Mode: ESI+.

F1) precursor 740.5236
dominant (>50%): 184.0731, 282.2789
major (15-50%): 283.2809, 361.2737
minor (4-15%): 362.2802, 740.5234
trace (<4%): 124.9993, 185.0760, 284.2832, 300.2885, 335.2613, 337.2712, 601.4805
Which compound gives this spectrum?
Composition C41H75NO8P+; not identified further. Class: Glycerophospholipids. Observed at 590 s.
Peaks:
184.0731 C5H15NO4P+
282.2789 C18H36NO+
361.2737 C23H37O3+
362.2802 C19H41NO3P+
740.5234 C41H75NO8P+ precursor

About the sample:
Source given for the study: food metagenome
Acquired on: maXis
Run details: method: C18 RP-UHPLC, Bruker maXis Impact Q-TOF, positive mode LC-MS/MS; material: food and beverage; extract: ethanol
Project: Global Foodomics dataset 3500
Accession: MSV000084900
